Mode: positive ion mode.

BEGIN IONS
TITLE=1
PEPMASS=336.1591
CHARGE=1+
56.0497 50 C3H6N+
69.0700 4
70.0651 26 C4H8N+
72.0810 3
74.0600 100 C3H8NO+
82.0287 3
84.0809 6 C5H10N+
85.0398 5 C3H5N2O+
85.0885 4
86.0964 24 C5H12N+
96.0807 6 C6H10N+
101.0704 2
109.1014 5 C8H13+
113.1072 5 C6H13N2+
124.1119 13 C8H14N+
127.0865 5 C6H11N2O+
129.1021 2
130.0322 8 C5H8NOS+
136.0758 4
141.1023 17 C7H13N2O+
143.0452 4
148.0426 5 C5H10NO2S+
152.1072 9 C9H14NO+
155.0815 4
159.0767 2
169.1336 45 C9H17N2O+
173.0920 3
197.1285 2
199.1081 9 C9H15N2O3+
225.2263 2
227.1026 5 C10H15N2O4+
233.1315 73 C10H21N2O2S+
261.1270 38 C11H21N2O3S+ (C2H5NO2 lost)
272.1604 18 C12H22N3O4+ (CH4OS lost)
336.1580 78 C13H26N3O5S+ (precursor)
END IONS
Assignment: Ion C13H26N3O5S+, likely [M+H]+ of C13H25N3O5S; structure open. Class: Polypeptides. It comes off at 130 s.

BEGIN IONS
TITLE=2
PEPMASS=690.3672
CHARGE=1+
55.0545 3 C4H7+
56.0497 2 C3H6N+
69.0699 3 C5H9+
70.0653 2
72.0808 30 C4H10N+
74.0600 5 C3H8NO+
84.0445 1
84.0808 30 C5H10N+
86.0964 41 C5H12N+
88.0391 3 C3H6NO2+
101.0710 3 C4H9N2O+
101.1074 1
128.1073 2 C7H14NO+
129.1022 20 C6H13N2O+
130.0863 16 C6H12NO2+
142.1227 6 C8H16NO+
147.1128 14 C6H15N2O2+
152.1069 1
155.1182 1
173.1286 11 C8H17N2O2+
183.1126 2
185.0558 2 C7H9N2O4+
187.1440 8 C9H19N2O2+
197.1285 9 C10H17N2O2+
201.1232 4 C9H17N2O3+
209.0928 2 C10H13N2O3+
215.1034 1
215.1390 5 C10H19N2O3+
226.1185 3 C10H16N3O3+
244.1287 3 C10H18N3O4+
245.1134 2 C10H17N2O5+
262.1396 18 C10H20N3O5+
359.1572 1
377.1663 7
476.2362 1
690.3661 100 C29H52N7O12+ (precursor)
END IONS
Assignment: Ion C29H52N7O12+, likely [M+H]+ of C29H51N7O12; structure open. It comes off at 185 s.

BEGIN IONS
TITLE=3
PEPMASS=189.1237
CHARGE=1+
86.0965 100 C5H12N+
119.0685 5
132.1020 48 C6H14NO2+ (C2H3NO lost)
143.1180 31 C7H15N2O+ (CH2O2 lost)
145.0844 3
146.0601 3
147.0637 12
189.1243 3 C8H17N2O3+ (precursor)
END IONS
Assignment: Ion C8H17N2O3+, likely [M+H]+ of C8H16N2O3; structure open. Class: Carboxylic acids and derivatives. It comes off at 116 s.
Ranked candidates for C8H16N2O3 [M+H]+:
Gly-Ile, CCC(C)C(NC(=O)CN)C(=O)O: 15%
Gly-Leu, CC(C)CC(NC(=O)CN)C(=O)O: 12%
something else: 73%

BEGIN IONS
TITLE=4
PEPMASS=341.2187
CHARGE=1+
70.0652 100 C4H8N+
71.0686 12
84.0444 7 C4H6NO+
84.0808 4 C5H10N+
86.0964 9 C5H12N+
101.0711 3
110.0714 37 C5H8N3+
111.0747 8
115.0866 3
129.1021 3
130.0499 5 C5H8NO3+
130.0863 2
147.0765 10 C5H11N2O3+
147.1130 4
155.0927 5 C6H11N4O+
227.1034 5 C10H15N2O4+
228.1069 3
244.1290 18 C10H18N3O4+ (C6H11N lost)
244.1653 6 C11H22N3O3+ (C5H7NO lost)
245.1325 10
249.0974 2
266.1247 5
267.1276 2
288.1069 3
289.1119 2
305.1356 2
323.1456 3
324.1490 3
341.2180 20 C16H29N4O4+ (precursor)
END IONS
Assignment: Ion C16H29N4O4+, likely [M+H]+ of C16H28N4O4; structure open. It comes off at 186 s.

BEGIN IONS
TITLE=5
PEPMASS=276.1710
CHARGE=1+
60.0445 3 C2H6NO+
67.0542 3
69.0700 4 C5H9+
70.0651 5 C4H8N+
72.0807 4 C4H10N+
74.0600 2
84.0444 4 C4H6NO+
84.0808 38 C5H10N+
85.0648 2
86.0964 20 C5H12N+
91.0542 38 C7H7+
110.0713 8 C5H8N3+
112.0759 10 C6H10NO+
113.0345 4 C4H5N2O2+
120.0808 37 C8H10N+
129.1023 13 C6H13N2O+
130.0651 7 C9H8N+
132.0812 2
132.1018 2
144.0805 2
147.0920 3
156.0770 3
157.0759 3
159.0923 2
168.0889 2
173.1282 5 C8H17N2O2+
175.0867 21 C10H11N2O+
186.1276 8 C13H16N+ (C2H6N2O2 lost)
203.0824 5 C11H11N2O2+ (C4H11N lost)
214.1216 2
231.1492 17 C14H19N2O+ (CH3NO lost)
259.1440 80 C15H19N2O2+ (NH3 lost)
276.1705 100 C15H22N3O2+ (precursor)
END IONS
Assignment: Composition C15H22N3O2+; not identified further. Class: Carboxylic acids and derivatives. It comes off at 164 s.
Ranked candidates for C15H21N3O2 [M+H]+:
3-(4-aminobutyl)-6-benzylpiperazine-2,5-dione, NCCCCC1NC(=O)C(Cc2ccccc2)NC1=O: 41%
something else: 59%

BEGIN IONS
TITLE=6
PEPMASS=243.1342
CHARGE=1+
56.0497 3
69.0699 3
70.0652 4 C4H8N+
84.0444 72 C4H6NO+
84.0808 8 C5H10N+
85.0397 4 C3H5N2O+
85.0842 3
86.0964 100 C5H12N+
87.0995 2
113.0787 2
114.1107 2
121.0649 3
129.0659 5 C5H9N2O2+
132.1019 50 C6H14NO2+
141.0656 3
141.1025 4
142.1054 4
153.1467 3
197.1286 38 C10H17N2O2+ (CH2O2 lost)
198.1683 5
225.1231 4
226.1629 29
243.1337 15 C11H19N2O4+ (precursor)
END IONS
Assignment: Composition C11H19N2O4+; not identified further. Class: Carboxylic acids and derivatives. It comes off at 162 s.

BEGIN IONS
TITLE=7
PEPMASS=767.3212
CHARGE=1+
60.0448 3
84.0445 28 C4H6NO+
101.0712 5 C4H9N2O+
102.0551 9 C4H8NO2+
120.0809 100 C8H10N+
126.0553 4 C6H8NO2+
129.0658 3
130.0500 13 C5H8NO3+
147.0769 10 C5H11N2O3+
165.1025 18 C9H13N2O+
171.0763 4
181.0610 2
186.0916 5 C12H12NO+
189.0872 4 C7H13N2O4+
217.0827 6
223.0709 4
240.0992 2
241.0816 10 C10H13N2O5+
242.0821 5
258.1083 4 C10H16N3O5+
259.1080 5 C14H15N2O3+
276.1343 5 C14H18N3O3+
767.3208 82 C32H47N8O14+ (precursor)
END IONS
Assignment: Composition C32H47N8O14+; not identified further. Class: Polypeptides. It comes off at 155 s.

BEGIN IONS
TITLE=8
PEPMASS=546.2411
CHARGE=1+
55.0545 2
70.0651 100 C4H8N+
72.0807 28 C4H10N+
84.0443 7 C4H6NO+
88.0393 2
102.0549 8 C4H8NO2+
116.0705 3
181.0606 9 C8H9N2O3+
199.0713 8 C8H11N2O4+
203.1025 74 C8H15N2O4+
217.0817 5 C8H13N2O5+
227.0658 8 C9H11N2O5+
245.0763 7 C9H13N2O6+
344.1447 4 C14H22N3O7+
528.2271 3
546.2382 39 C22H36N5O11+ (precursor)
END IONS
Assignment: Ion C22H36N5O11+, likely [M+H]+ of C22H35N5O11; structure open. Class: Polypeptides. It comes off at 184 s.
Ranked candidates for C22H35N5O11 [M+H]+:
CC(C)C(NC(=O)C(CCC(=O)O)NC(=O)C(N)CC(=O)O)C(=O)N1CCCC1C(=O)NC(CO)C(=O)O (in silico): 13%
something else: 87%

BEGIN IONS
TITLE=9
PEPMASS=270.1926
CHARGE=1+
60.0558 3
69.0700 2
70.0652 24 C4H8N+
71.0491 2
72.0808 12 C4H10N+
84.0444 9 C4H6NO+
84.0808 3 C5H10N+
85.0397 2
86.0964 11 C5H12N+
98.0600 20 C5H8NO+
110.0711 2
113.1074 2
118.0862 6 C5H12NO2+
129.1024 2
138.1279 4 C9H16N+
141.1022 3 C7H13N2O+
166.1227 7 C10H16NO+
182.1650 2
183.1131 8 C9H15N2O2+ (C3H9N3 lost)
183.1492 29 C10H19N2O+ (C2H5N3O lost)
210.1595 2
211.1440 66 C11H19N2O2+ (CH5N3 lost)
229.1185 8
229.1543 7
253.1654 8 C12H21N4O2+ (NH3 lost)
270.1921 100 C12H24N5O2+ (precursor)
END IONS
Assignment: Ion C12H24N5O2+, likely [M+H]+ of C12H23N5O2; structure open. Class: Carboxylic acids and derivatives. It comes off at 180 s.
Ranked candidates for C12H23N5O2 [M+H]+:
cyclo(L-Leu-Arg), CC(C)CC1NC(=O)C(CCCNC(=N)N)NC1=O: 44%
CCC(C)C1NC(=O)C(CCCNC(=N)N)NC1=O (in silico): 7%
something else: 49%

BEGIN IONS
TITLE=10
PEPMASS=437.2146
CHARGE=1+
69.0700 4 C5H9+
70.0652 6 C4H8N+
83.0603 4
84.0444 4
86.0965 48 C5H12N+
93.0445 3
95.0603 5 C5H7N2+
110.0714 100 C5H8N3+
141.0656 2
156.0769 57 C6H10N3O2+
169.0607 2
437.2121 85 C19H29N6O6+ (precursor)
END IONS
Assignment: Composition C19H29N6O6+; not identified further. Class: Polypeptides. It comes off at 171 s.

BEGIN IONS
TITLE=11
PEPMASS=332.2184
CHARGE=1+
55.0546 2
69.0699 5 C5H9+
70.0652 16 C4H8N+
72.0808 44 C4H10N+
84.0444 2
84.0808 3
86.0964 100 C5H12N+
110.0714 6 C5H8N3+
120.0656 3
185.1649 30 C10H21N2O+
201.1234 2
213.1597 40 C11H21N2O2+
215.1023 3
219.1342 4
227.1026 3
314.2069 6 C15H28N3O4+ (H2O lost)
332.2171 4 C15H30N3O5+ (precursor)
END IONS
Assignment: Ion C15H30N3O5+, likely [M+H]+ of C15H29N3O5; structure open. It comes off at 185 s.
Ranked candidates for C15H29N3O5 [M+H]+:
Leu-Val-Thr, CC(C)CC(N)C(=O)NC(C(=O)NC(C(=O)O)C(C)O)C(C)C: 9%
Ile-Val-Thr, CCC(C)C(N)C(=O)NC(C(=O)NC(C(=O)O)C(C)O)C(C)C: 3%
something else: 88%

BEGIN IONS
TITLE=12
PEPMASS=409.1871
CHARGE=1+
70.0652 27 C4H8N+
72.0809 13 C4H10N+
84.0445 8 C4H6NO+
84.0808 29 C5H10N+
86.0964 10 C5H12N+
102.0548 3
110.0712 8 C5H8N3+
118.0653 10 C8H8N+
120.0804 3
129.1022 18 C6H13N2O+
130.0502 4
132.0809 4
136.0755 6 C8H10NO+
144.0806 10 C10H10N+
146.0601 50 C9H8NO+
182.0811 2
188.0706 100 C11H10NO2+
199.2386 2
205.0972 92 C11H13N2O2+
315.3187 2
END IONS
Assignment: Composition C22H25N4O4+; not identified further. Class: Indoles and derivatives. It comes off at 176 s.

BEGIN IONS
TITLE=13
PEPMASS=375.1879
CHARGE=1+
56.0498 7 C3H6N+
69.0699 9 C5H9+
70.0289 8 C3H4NO+
70.0652 28 C4H8N+
72.0808 72 C4H10N+
84.0444 100 C4H6NO+
84.0808 16 C5H10N+
86.0965 84 C5H12N+
87.0554 15 C3H7N2O+
102.0550 38 C4H8NO2+
110.0713 7 C5H8N3+
120.0809 15 C8H10N+
129.1023 26 C6H13N2O+
130.0499 8 C5H8NO3+
132.1019 23 C6H14NO2+
139.0506 5 C6H7N2O2+
147.0767 6 C5H11N2O3+
157.0976 7 C7H13N2O2+
166.0862 7 C9H12NO2+
181.0609 16 C8H9N2O3+
183.1133 8 C9H15N2O2+
187.1080 5 C8H15N2O3+
199.0713 11 C8H11N2O4+
205.1179 7 C8H17N2O4+
209.0556 8
216.0979 9 C8H14N3O4+
219.1331 7 C9H19N2O4+
226.0822 18 C9H12N3O4+
244.0927 36 C9H14N3O5+
256.1650 9 C12H22N3O3+
270.1796 8
294.1444 18 C14H20N3O4+ (CH7NO3 lost)
340.1495 9 C15H22N3O6+ (H2O + NH3 lost)
357.1755 30
358.1617 8 C15H24N3O7+ (NH3 lost)
375.1871 35 C15H27N4O7+ (precursor)
END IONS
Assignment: Ion C15H27N4O7+, likely [M+H]+ of C15H26N4O7; structure open. Class: Polypeptides. It comes off at 186 s.

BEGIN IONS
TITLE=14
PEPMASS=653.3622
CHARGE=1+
56.0498 2
70.0652 46 C4H8N+
72.0807 5 C4H10N+
84.0443 14 C4H6NO+
84.0808 56 C5H10N+
129.0660 6 C5H9N2O2+
129.1022 76 C6H13N2O+
139.0866 2
169.1336 20 C9H17N2O+
189.1238 3
195.0772 2
197.1285 13 C10H17N2O2+
240.0976 2
240.1341 6 C11H18N3O3+
286.1758 5 C13H24N3O4+
465.2473 2
653.3619 100 C29H49N8O9+ (precursor)
END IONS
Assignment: Composition C29H49N8O9+; not identified further. Class: Polypeptides. It comes off at 187 s.

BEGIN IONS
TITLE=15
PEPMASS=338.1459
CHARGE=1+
55.0546 4 C4H7+
56.0497 6 C3H6N+
60.0446 17 C2H6NO+
70.0652 100 C4H8N+
71.0685 3
72.0808 58 C4H10N+
84.0444 75 C4H6NO+
84.0808 4
85.0478 2
86.0965 4
88.0393 4 C3H6NO2+
102.0550 43 C4H8NO2+
116.0707 8 C5H10NO2+
120.0808 4 C8H10N+
129.1021 5 C6H13N2O+
130.0499 33 C5H8NO3+
139.0865 4 C7H11N2O+
143.1181 4
148.0604 47 C5H10NO4+
157.0971 10 C7H13N2O2+
166.0862 3
167.0814 8 C8H11N2O2+
181.0607 10 C8H9N2O3+
185.0922 8 C8H13N2O3+
187.1078 3
199.0714 14 C8H11N2O4+
217.0816 7 C8H13N2O5+
227.0662 11 C9H11N2O5+
235.0925 7
245.0766 14
297.1321 3
298.1406 7 C13H20N3O5+ (CN2 lost)
311.1291 13
320.1343 10 C14H18N5O4+ (H2O lost)
326.1324 4
332.1439 5
END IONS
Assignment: Formula C14H19N5O5 ([M+H]+), rings plus double bonds: 8. No structure assigned. It comes off at 187 s.

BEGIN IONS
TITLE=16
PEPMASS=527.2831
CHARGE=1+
70.0652 87 C4H8N+
72.0808 9 C4H10N+
83.0603 2
84.0444 9 C4H6NO+
84.0808 3
86.0964 8 C5H12N+
98.0601 11 C5H8NO+
101.0711 8 C4H9N2O+
110.0714 8 C5H8N3+
115.0867 13 C5H11N2O+
116.0707 5 C5H10NO2+
118.0862 6 C5H12NO2+
126.0551 8 C6H8NO2+
129.0661 2
129.1023 2
171.0764 2
195.1127 2
198.0875 2
198.1236 6 C9H16N3O2+
226.1186 19 C10H16N3O3+
229.1544 6 C11H21N2O3+
313.1502 3
315.1669 4 C13H23N4O5+
430.2270 2
527.2817 100 C23H39N6O8+ (precursor)
END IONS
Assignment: Ion C23H39N6O8+, likely [M+H]+ of C23H38N6O8; structure open. Class: Polypeptides. It comes off at 186 s.
Ranked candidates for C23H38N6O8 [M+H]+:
CC(C)C(NC(=O)C(CO)NC(=O)C(CCC(N)=O)NC(=O)C1CCCN1C(=O)C1CCCN1)C(=O)O (in silico): 22%
something else: 78%

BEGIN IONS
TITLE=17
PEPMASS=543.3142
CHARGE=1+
70.0652 77 C4H8N+
72.0808 5 C4H10N+
127.0866 64 C6H11N2O+
155.0815 47 C7H11N2O2+
215.1390 18 C10H19N2O3+
255.1340 3
272.1602 100 C12H22N3O4+
543.3156 9 C24H43N6O8+ (precursor)
END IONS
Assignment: Composition C24H43N6O8+; not identified further. Class: Polypeptides. It comes off at 119 s.

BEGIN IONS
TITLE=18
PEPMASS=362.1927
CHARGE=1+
69.0700 7 C5H9+
70.0652 2
74.0599 5 C3H8NO+
84.0445 10 C4H6NO+
86.0965 100 C5H12N+
102.0550 14 C4H8NO2+
120.0656 12 C4H10NO3+
130.0500 3
213.0869 6 C9H13N2O4+
215.1392 16 C10H19N2O3+
231.0977 9 C9H15N2O5+
243.1340 45 C11H19N2O4+
249.1082 3
344.1813 10 C15H26N3O6+ (H2O lost)
362.1928 12 C15H28N3O7+ (precursor)
END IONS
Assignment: Ion C15H28N3O7+, likely [M+H]+ of C15H27N3O7; structure open. Class: Polypeptides. It comes off at 154 s.
Ranked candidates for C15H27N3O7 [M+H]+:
Ile-Glu-Thr, CCC(C)C(N)C(=O)NC(CCC(=O)O)C(=O)NC(C(=O)O)C(C)O: 25%
Leu-Glu-Thr, CC(C)CC(N)C(=O)NC(CCC(=O)O)C(=O)NC(C(=O)O)C(C)O: 5%
something else: 70%

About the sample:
Species: Pseudomonas aeruginosa
Acquired on: Q Exactive
Material: culture
Health: cystic fibrosis clinical isolate
Medium: Lysogeny Broth (LB)
Extract: methanol
Strain: isolate VVP10
Study: P aeruginosa specialized metabolome
Tags: cystic fibrosis, pseudomonas
